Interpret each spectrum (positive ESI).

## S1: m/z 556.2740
strong (>30%): 89.0599 [C4H9O2+] 125.0001 [C2H6O4P+] 133.0862 539.2475 [C20H44O14P+ loss of NH3]
medium (5-30%): 87.0443 [C4H7O2+] 169.0264 [C4H10O5P+] 177.1125 [C8H17O4+] 213.0527 [C6H14O6P+]
weak (<5%): 231.0630 257.0794 [C8H18O7P+] 275.0892 301.1050 [C10H22O8P+] 345.1323 495.2200
What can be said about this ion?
Likely formula C20H43O14P ([M+NH4]+, ion C20H47NO14P+). It comes off at 3.2 min.
Ranked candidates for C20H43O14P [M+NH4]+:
- O=P(O)(O)OCCOCCOCCOCCOCCOCCOCCOCCOCCOCCO (in silico), p=0.14
- O=P(O)(OCCOCCOCCOCCOCCO)OCCOCCOCCOCCOCCO (in silico), p=0.05
- other, p=0.81

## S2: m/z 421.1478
strong (>30%): 103.0392 [C4H7O3+] 125.0002 [C2H6O4P+] 169.0264 [C4H10O5P+]
medium (5-30%): 87.0443 [C4H7O2+] 89.0600 [C4H9O2+] 98.9844 [H4O4P+] 133.0863 147.0655 [C6H11O4+] 213.0528 [C6H14O6P+] 257.0790 [C8H18O7P+] 301.1055 [C10H22O8P+] 375.1442 403.1557 421.1539
weak (<5%): 131.0706
What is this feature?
Likely formula C14H29O12P ([M+H]+, ion C14H30O12P+). It comes off at 2.6 min.
Ranked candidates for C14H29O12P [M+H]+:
- O=C(O)COCCOCCOCCOCCOCCOCCOP(=O)(O)O (in silico), p=0.19
- other, p=0.81

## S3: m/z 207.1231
strong (>30%): 87.0444 [C4H7O2+] 89.0600 [C4H9O2+]
medium (5-30%): 103.0756 [C5H11O2+] 121.0862 [C5H13O3+ loss of C4H6O2] 131.0707 [C6H11O3+ loss of C3H8O2] 133.0863 163.0871 189.1031
weak (<5%): 101.0602 103.0393 145.0860 147.0809 161.0964 162.0555 172.0396 189.0682
What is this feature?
Likely formula C9H18O5 ([M+H]+, ion C9H19O5+). It comes off at 2.5 min.
Ranked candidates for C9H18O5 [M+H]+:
- methyl 3-[2-(2-methoxyethoxy)ethoxy]propanoate, COCCOCCOCCC(=O)OC, p=0.14
- other, p=0.86

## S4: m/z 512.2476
strong (>30%): 89.0599 [C4H9O2+] 125.0001 [C2H6O4P+] 133.0861 169.0263 [C4H10O5P+] 495.2209 [C18H40O13P+ loss of NH3]
medium (5-30%): 87.0443 [C4H7O2+] 98.9843 [H4O4P+] 177.1125 [C8H17O4+] 213.0526 [C6H14O6P+] 257.0789 [C8H18O7P+] 301.1051
weak (<5%): 275.0892 345.1320
What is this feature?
Likely formula C18H39O13P ([M+NH4]+, ion C18H43NO13P+). It comes off at 3.1 min.
Ranked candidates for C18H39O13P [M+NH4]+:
- O=P(O)(O)OCCOCCOCCOCCOCCOCCOCCOCCOCCO (in silico), p=0.22
- other, p=0.78

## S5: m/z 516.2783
strong (>30%): 84.0447 [C4H6NO+] 101.0712 [C4H9N2O+] 128.0822 [C5H10N3O+] 129.0662 [C5H9N2O2+] 211.1196 [C9H15N4O2+] 239.1145 [C10H15N4O3+] 240.0985 [C10H14N3O4+] 242.1506 [C11H20N3O3+] 243.1346 [C11H19N2O4+] 257.1251 [C10H17N4O4+] 260.1616 368.1573 [C15H22N5O6+] 498.2674 [C21H36N7O7+ loss of H2O]
medium (5-30%): 83.0607 [C4H7N2+] 86.0967 [C5H12N+] 132.1020 [C6H14NO2+] 146.0928 [C5H12N3O2+] 195.0767 [C9H11N2O3+] 197.1290 [C10H17N2O2+] 212.1036 [C9H14N3O3+] 222.0884 [C10H12N3O3+] 223.0728 [C11H7N6+] 308.1606 [C15H22N3O4+] 351.1320 [C17H21NO7+•] 367.1745 [C17H25N3O6+•] 385.1838 [C15H25N6O6+] 419.1943 [C20H27N4O6+ loss of CH11N3O2] 481.2430 [C21H33N6O7+ loss of H2O + NH3]
weak (<5%): 167.0822 [C8H11N2O2+] 229.1297 239.0900 [C8H11N6O3+] 323.1351 [C14H19N4O5+] 354.1667 [C16H24N3O6+] 417.1206 463.1236 481.1406
Annotation?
Likely formula C21H37N7O8 ([M+H]+, ion C21H38N7O8+). It comes off at 2.5 min.
Ranked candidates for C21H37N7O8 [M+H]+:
- CC(C)CC(NC(=O)C(CCC(N)=O)NC(=O)C(CCC(N)=O)NC(=O)C(N)CCC(N)=O)C(=O)O (in silico), p=0.07
- CCC(C)C(NC(=O)C(CCC(N)=O)NC(=O)C(CCC(N)=O)NC(=O)C(N)CCC(N)=O)C(=O)O (in silico), p=0.05
- other, p=0.88

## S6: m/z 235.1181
strong (>30%): 87.0444 [C4H7O2+] 89.0600 [C4H9O2+] 103.0392 [C4H7O3+] 133.0862 217.0981
medium (5-30%): 103.0756 [C5H11O2+] 113.0600 [C6H9O2+] 121.0862 [C5H13O3+] 131.0706 [C6H11O3+] 147.0657 [C6H11O4+ loss of C4H8O2] 158.0606 207.1246
weak (<5%): 189.1049 191.1187 217.1324
Which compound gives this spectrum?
The ion is C10H19O6+. It comes off at 2.5 min.
Ranked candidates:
- O=C1COCCOCCOCCOCCO1 as [M+H]+ (in silico), p=0.12
- O=C(CO)OCCOCCOCCOCCO as [M+H-H2O]+, p=0.05
- other, p=0.83

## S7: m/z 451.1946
strong (>30%): 89.0600 [C4H9O2+] 125.0002 [C2H6O4P+] 133.0862 169.0265 [C4H10O5P+] 451.1957 [C16H36O12P+ (precursor)]
medium (5-30%): 87.0444 [C4H7O2+] 98.9844 [H4O4P+] 177.1126 [C8H17O4+] 213.0529 [C6H14O6P+] 257.0793 [C8H18O7P+] 301.1057 [C10H22O8P+]
weak (<5%): 231.0637
What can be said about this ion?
Likely formula C16H35O12P ([M+H]+, ion C16H36O12P+). It comes off at 2.9 min.
Ranked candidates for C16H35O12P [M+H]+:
- O=P(O)(O)OCCOCCOCCOCCOCCOCCOCCOCCO (in silico), p=0.10
- O=P(O)(OCCOCCOCCOCCO)OCCOCCOCCOCCO (in silico), p=0.06
- other, p=0.84

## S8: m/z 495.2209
strong (>30%): 89.0599 [C4H9O2+] 125.0001 [C2H6O4P+] 133.0862 169.0264 [C4H10O5P+]
medium (5-30%): 87.0443 [C4H7O2+] 98.9843 [H4O4P+] 177.1124 [C8H17O4+] 213.0526 [C6H14O6P+] 257.0789 [C8H18O7P+] 301.1052 [C10H22O8P+] 495.2211 [C18H40O13P+ (precursor)]
Which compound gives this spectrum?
Likely formula C18H39O13P ([M+H]+, ion C18H40O13P+). It comes off at 3.1 min.
Ranked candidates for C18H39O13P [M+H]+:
- O=P(O)(O)OCCOCCOCCOCCOCCOCCOCCOCCOCCO (in silico), p=0.19
- tris[2-[2-(2-hydroxyethoxy)ethoxy]ethyl] phosphate, O=P(OCCOCCOCCO)(OCCOCCOCCO)OCCOCCOCCO, p=0.05
- other, p=0.76

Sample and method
Source given for the study: environmental samples
Acquired on: Q Exactive
Material: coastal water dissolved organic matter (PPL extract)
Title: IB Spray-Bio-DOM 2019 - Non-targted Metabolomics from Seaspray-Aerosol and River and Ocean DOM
